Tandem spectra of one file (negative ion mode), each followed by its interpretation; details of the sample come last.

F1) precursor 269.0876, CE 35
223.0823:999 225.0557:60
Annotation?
Composition C9H17O9-; not identified further. Estimated probability 0.91. RT = 5.4 min.
Annotated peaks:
223.0823: C8H15O7-

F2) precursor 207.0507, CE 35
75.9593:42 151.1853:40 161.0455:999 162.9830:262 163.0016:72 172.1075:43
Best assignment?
Composition C7H11O7-; not identified further. Estimated probability 0.94. RT = 5.5 min.
Annotated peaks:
161.0455: C6H9O5-

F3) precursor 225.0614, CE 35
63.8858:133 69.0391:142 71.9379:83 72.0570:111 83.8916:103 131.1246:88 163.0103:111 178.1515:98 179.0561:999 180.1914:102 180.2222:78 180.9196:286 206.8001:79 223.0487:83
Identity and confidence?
Composition C7H13O8-; not identified further. Estimated probability 0.97. RT = 6.7 min.
Annotated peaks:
179.0561: C6H11O6-

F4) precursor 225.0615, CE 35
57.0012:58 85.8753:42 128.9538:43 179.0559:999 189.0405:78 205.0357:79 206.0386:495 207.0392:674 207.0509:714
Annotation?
Composition C7H13O8-; not identified further. Estimated probability 0.98. RT = 12.1 min.
Annotated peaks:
179.0559: C6H11O6-
189.0405: C7H9O6-
207.0509: C7H11O7-

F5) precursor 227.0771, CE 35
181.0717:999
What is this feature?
Composition C7H15O8-; not identified further. Estimated probability 0.96. RT = 5.5 min.
Annotated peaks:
181.0717: C6H13O6-

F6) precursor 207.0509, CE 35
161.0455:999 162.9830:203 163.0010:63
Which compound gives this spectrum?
Composition C7H11O7-; not identified further. Estimated probability 0.97. RT = 6.5 min.
Annotated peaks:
161.0455: C6H9O5-

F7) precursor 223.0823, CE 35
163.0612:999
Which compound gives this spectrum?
Composition C8H15O7-; not identified further. Estimated probability 0.96. RT = 6.9 min.
Annotated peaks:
163.0612: C6H11O5-

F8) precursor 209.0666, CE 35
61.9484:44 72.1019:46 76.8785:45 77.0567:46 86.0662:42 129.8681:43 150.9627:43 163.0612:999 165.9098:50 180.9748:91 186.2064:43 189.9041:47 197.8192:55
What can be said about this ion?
Composition C7H13O7-; not identified further. Estimated probability 0.98. RT = 7.1 min.
Annotated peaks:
163.0612: C6H11O5-

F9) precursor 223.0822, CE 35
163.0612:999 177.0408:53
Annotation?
Composition C8H15O7-; not identified further. Estimated probability 0.97. RT = 7.8 min.
Annotated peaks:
163.0612: C6H11O5-
177.0408: C6H9O6-

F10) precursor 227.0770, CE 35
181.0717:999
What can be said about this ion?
Composition C7H15O8-; not identified further. Estimated probability 0.91. RT = 6.4 min.
Annotated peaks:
181.0717: C6H13O6-

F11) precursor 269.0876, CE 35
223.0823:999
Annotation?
Composition C9H17O9-; not identified further. Estimated probability 0.95. RT = 6.3 min.
Annotated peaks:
223.0823: C8H15O7-

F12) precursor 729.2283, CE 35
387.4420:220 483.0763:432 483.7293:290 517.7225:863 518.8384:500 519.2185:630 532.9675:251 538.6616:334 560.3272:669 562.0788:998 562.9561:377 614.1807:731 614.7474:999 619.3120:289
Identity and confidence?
Not annotated. RT = 13.0 min

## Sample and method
Listed for the study as a whole: Petroselinum crispum, blank sample
MS platform: LTQ-FT (Thermo Fisher Scientific)
Sample metadata: treatment: cultivation shelf grown; cultivar: Paramount; organism: Petroselinum crispum; tissue: shoot
Project: LC-MS analysis of parsley
